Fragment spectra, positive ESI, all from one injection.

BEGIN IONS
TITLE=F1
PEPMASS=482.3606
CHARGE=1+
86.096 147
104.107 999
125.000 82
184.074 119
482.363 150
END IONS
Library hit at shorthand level: LPC O-16:0 | C24H52NO6P | [M+H]+. Eluted at 384 s.

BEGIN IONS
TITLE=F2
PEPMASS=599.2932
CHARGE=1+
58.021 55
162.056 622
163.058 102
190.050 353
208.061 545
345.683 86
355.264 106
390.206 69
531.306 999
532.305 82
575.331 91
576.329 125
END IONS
No annotation. Eluted at 336 s.

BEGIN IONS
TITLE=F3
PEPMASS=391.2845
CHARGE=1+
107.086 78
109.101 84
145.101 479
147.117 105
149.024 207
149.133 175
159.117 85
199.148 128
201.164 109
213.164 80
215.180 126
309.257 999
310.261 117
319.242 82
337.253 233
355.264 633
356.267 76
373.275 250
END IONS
Fragment formulas: 355.264 C24H35O2+, 309.257 C23H33+. [M+H]+ of 12-Ketolithocholic acid (C24H38O4); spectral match. CC(CCC(=O)O)C1CCC2C3CCC4CC(O)CCC4(C)C3CC(=O)C12C. Eluted at 325 s.

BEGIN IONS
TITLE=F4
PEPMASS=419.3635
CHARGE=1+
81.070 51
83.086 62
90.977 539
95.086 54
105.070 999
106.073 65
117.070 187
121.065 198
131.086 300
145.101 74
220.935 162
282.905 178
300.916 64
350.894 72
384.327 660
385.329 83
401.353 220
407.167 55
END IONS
Fragment formulas: 384.327 C26H42NO+, 131.086 C10H11+, 105.070 C8H9+. Ion formula C26H47N2O2+; adduct and structure open. Eluted at 332 s.

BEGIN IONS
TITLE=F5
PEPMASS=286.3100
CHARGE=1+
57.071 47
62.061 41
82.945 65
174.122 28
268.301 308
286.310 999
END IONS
Likely formula C18H39NO ([M+H]+, ion C18H40NO+). Eluted at 382 s.

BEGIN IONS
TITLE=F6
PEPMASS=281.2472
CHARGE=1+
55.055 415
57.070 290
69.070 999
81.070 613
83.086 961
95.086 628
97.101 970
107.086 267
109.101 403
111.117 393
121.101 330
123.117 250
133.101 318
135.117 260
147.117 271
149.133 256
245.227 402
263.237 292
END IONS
Ion formula C18H33O2+; adduct and structure open. Eluted at 384 s.

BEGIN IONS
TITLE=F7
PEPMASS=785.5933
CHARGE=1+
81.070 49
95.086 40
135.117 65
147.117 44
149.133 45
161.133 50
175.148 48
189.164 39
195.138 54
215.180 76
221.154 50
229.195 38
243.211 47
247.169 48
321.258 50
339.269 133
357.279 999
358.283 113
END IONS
Main product ions: 357.279 C24H37O2+, 339.269 C24H35O+. Ion formula C48H81O8+; adduct and structure open. Class: Steroids and steroid derivatives. Eluted at 343 s.
Ranked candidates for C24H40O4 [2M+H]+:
- 30% Deoxycholic acid, CC(CCC(=O)O)C1CCC2C3CCC4CC(O)CCC4(C)C3CC(O)C12C
- 13% ChenoDeoxyCholic acid, CC(CCC(=O)O)C1CCC2C3C(O)CC4CC(O)CCC4(C)C3CCC12C
- 5% Hyodeoxycholic acid, CC(CCC(=O)O)C1CCC2C3CC(O)C4CC(O)CCC4(C)C3CCC12C
- 4% CC(CCC(=O)O)C1CCC2C3CCC4CC(O)CCC4(C)C3C(O)CC12C
- 3% 1beta,3alpha-Dihydroxy-5beta-cholan-24-oic Acid, CC(CCC(=O)O)C1CCC2C3CCC4CC(O)CC(O)C4(C)C3CCC12C
- 45% none of these

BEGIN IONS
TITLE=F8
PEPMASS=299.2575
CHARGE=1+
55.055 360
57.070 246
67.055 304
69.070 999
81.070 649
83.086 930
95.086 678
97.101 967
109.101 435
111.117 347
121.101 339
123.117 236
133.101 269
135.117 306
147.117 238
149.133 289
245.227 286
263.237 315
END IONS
Ion formula C18H35O3+; adduct and structure open. Eluted at 384 s.

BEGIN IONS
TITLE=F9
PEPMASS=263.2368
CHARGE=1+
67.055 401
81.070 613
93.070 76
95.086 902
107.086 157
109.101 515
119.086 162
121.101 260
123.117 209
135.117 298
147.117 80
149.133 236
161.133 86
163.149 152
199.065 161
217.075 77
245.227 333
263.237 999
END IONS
Ion formula C18H31O+; adduct and structure open. Eluted at 385 s.

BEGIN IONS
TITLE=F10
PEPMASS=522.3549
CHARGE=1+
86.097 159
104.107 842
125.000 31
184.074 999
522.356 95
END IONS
Main product ions: 184.074 C5H15NO4P+, 104.107 C5H14NO+. Lipid: LPC 18:1 (C26H52NO7P, [M+H]+). Eluted at 382 s.

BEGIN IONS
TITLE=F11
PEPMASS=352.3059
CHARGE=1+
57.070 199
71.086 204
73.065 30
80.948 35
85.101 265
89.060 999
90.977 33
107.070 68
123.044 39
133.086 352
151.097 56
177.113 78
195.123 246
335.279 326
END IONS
Fragment formulas: 335.279 C18H39O5+, 195.123 C8H19O5+, 107.070 C4H11O3+, 85.101 C6H13+, 71.086 C5H11+, 57.070 C4H9+. Likely formula C18H38O5 ([M+NH4]+, ion C18H42NO5+). Eluted at 378 s.
Ranked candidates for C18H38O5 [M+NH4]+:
- 37% 2-[2-[2-(2-decoxyethoxy)ethoxy]ethoxy]ethanol, CCCCCCCCCCOCCOCCOCCOCCO
- 5% 2-[2-[2-[2-(8-methylnonoxy)ethoxy]ethoxy]ethoxy]ethanol, CC(C)CCCCCCCOCCOCCOCCOCCO
- 58% none of these

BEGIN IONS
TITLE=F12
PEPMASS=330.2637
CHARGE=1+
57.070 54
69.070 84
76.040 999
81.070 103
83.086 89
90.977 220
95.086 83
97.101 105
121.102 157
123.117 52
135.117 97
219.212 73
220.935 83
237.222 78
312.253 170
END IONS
Neutral losses: H2O (water) to 312.253. Level 2: 3-hydroxyhexadecanoyl glycine | C18H35NO4 | [M+H]+ | C(CCCC)CCCCCCCCC(O)CC(=O)NCC(=O)O The spectrum does not place double bonds or branches. Eluted at 388 s.

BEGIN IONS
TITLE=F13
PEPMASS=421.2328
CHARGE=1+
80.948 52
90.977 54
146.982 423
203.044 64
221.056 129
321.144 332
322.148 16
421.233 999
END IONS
Likely formula C18H39O7P ([M+Na]+, ion C18H39NaO7P+). Eluted at 392 s.
Ranked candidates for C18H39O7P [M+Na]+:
- 17% Tri(butoxyethyl)phosphate, CCCCOCCOP(=O)(OCCOCCCC)OCCOCCCC
- 83% none of these

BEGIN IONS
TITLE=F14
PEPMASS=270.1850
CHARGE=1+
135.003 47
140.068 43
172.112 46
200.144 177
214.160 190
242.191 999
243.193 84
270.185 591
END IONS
Peaks explained: 242.191 C17H24N+, 214.160 C15H20N+, 200.144 C14H18N+. Likely formula C18H23NO ([M+H]+, ion C18H24NO+). Eluted at 402 s.

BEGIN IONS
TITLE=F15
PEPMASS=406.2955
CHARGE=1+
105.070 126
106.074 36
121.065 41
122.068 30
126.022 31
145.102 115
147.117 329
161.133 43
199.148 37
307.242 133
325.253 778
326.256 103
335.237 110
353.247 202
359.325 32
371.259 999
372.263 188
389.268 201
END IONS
Ion formula C24H40NO4+; adduct and structure open. Eluted at 328 s.

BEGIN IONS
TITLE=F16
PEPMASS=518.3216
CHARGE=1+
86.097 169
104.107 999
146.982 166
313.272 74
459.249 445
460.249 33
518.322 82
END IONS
Assigned ions: 459.249 C21H41NaO7P+, 104.107 C5H14NO+. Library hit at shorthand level: LPC 16:0 | C24H50NO7P | [M+Na]+. Eluted at 374 s.

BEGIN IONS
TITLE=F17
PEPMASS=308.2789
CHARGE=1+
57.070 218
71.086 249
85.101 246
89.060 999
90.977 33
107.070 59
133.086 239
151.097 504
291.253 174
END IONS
Likely formula C16H34O4 ([M+NH4]+, ion C16H38NO4+). Eluted at 376 s.
Ranked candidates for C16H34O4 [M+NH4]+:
- 49% 2-[2-(2-decoxyethoxy)ethoxy]ethanol, CCCCCCCCCCOCCOCCOCCO
- 14% 2-[2-[2-(8-methylnonoxy)ethoxy]ethoxy]ethanol, CC(C)CCCCCCCOCCOCCOCCO
- 6% 2-[2-[2-(3-methylnonoxy)ethoxy]ethoxy]ethanol, CCCCCCC(C)CCOCCOCCOCCO
- 4% 2-[2-[2-(7-methylnonoxy)ethoxy]ethoxy]ethanol, CCC(C)CCCCCCOCCOCCOCCO
- 27% none of these

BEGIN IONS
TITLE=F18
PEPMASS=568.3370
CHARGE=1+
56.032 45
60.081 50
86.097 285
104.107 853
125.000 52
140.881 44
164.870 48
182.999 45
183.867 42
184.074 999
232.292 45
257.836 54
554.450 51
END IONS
Level 3: LPC 22:6 | C30H50NO7P | [M+H]+. Eluted at 363 s.

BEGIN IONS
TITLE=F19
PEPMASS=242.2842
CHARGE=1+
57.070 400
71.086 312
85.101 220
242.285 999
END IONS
Assigned ions: 85.101 C6H13+, 71.086 C5H11+, 57.070 C4H9+. Ion formula C16H36N+; adduct and structure open. Eluted at 384 s.

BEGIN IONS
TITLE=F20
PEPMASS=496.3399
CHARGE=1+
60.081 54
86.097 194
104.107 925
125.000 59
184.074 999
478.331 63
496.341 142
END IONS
Peaks explained: 478.331 C24H49NO6P+, 184.074 C5H15NO4P+, 104.107 C5H14NO+, 86.097 C5H12N+. Fragments are those of a lysophosphatidylcholine. Mass fits LPC 16:0, C24H50NO7P, as [M+H]+. The spectrum gives chain length, not branching or attachment site. Eluted at 373 s.

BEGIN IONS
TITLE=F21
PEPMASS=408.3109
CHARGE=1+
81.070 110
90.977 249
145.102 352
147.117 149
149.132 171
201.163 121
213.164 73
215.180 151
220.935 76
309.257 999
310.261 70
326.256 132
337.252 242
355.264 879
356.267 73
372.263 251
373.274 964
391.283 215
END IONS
Fragments: 373.274 C24H37O3+, 355.264 C24H35O2+, 337.252 C24H33O+, 309.257 C23H33+. Tentative: 12-Ketolithocholic acid (C24H38O4, [M+NH4]+), CC(CCC(=O)O)C1CCC2C3CCC4CC(O)CCC4(C)C3CC(=O)C12C, or a close isomer. Eluted at 327 s.

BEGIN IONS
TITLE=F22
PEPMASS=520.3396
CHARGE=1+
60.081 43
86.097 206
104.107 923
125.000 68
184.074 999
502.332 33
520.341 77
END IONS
Fragments are those of a lysophosphatidylcholine. Mass fits LPC 18:2, C26H50NO7P, as [M+H]+. Eluted at 361 s.

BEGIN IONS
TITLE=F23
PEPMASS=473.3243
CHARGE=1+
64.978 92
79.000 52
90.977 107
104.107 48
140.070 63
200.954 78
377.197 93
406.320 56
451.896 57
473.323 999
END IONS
Not annotated. Eluted at 389 s.

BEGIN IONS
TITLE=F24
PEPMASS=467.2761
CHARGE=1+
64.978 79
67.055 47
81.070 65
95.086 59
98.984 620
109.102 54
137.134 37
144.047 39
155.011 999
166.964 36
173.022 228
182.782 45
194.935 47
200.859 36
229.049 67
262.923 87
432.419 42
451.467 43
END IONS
Likely formula C22H43O8P ([M+H]+, ion C22H44O8P+). Eluted at 368 s.

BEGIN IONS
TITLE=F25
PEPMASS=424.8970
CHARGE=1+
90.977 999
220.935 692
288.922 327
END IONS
No confident match or formula. Eluted at 391 s.

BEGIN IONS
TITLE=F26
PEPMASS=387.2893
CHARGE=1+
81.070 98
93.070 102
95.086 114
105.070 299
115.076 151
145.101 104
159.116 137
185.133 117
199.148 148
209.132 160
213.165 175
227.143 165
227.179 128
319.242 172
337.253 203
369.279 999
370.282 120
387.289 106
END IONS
Ion formula C25H39O3+; adduct and structure open. Eluted at 340 s.

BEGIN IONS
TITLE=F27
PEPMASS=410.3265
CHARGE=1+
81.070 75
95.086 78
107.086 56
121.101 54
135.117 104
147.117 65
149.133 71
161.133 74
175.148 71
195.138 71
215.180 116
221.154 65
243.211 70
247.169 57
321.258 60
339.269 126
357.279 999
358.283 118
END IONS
Fragment formulas: 357.279 C24H37O2+, 339.269 C24H35O+, 215.180 C16H23+, 135.117 C10H15+. Putatively Deoxycholic acid (C24H40O4, [M+NH4]+): C1CC(O)CC2CCC3C(CC(O)C4(C)C(C(C)CCC(=O)O)CCC34)C12C Could also be ChenoDeoxyCholic acid (CC(CCC(=O)O)C1CCC2C3C(O)CC4CC(O)CCC4(C)C3CCC12C). Eluted at 343 s.

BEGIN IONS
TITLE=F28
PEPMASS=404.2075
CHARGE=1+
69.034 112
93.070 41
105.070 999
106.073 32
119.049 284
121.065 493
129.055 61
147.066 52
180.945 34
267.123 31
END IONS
Likely formula C22H26O6 ([M+NH4]+, ion C22H30NO6+). Eluted at 334 s.
Ranked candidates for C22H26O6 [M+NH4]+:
- 47% Cc1ccc(C2OC3COC(c4ccc(C)cc4)OC3C(C(O)CO)O2)cc1
- 9% Cc1ccc(C2OCC(C(O)C(O)C3COC(c4ccc(C)cc4)O3)O2)cc1
- 4% Cc1ccccc1C1OC2COC(c3ccccc3C)OC2C(C(O)CO)O1
- 3% Cc1ccc(C2OCC(C3OC(c4ccc(C)cc4)OC3C(O)CO)O2)cc1
- 37% none of these

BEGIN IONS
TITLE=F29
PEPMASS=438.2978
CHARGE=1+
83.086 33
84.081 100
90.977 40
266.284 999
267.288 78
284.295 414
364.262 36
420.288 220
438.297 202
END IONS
Lipid LPE O-16:1 (C21H44NO6P, [M+H]+), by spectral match. Eluted at 381 s.
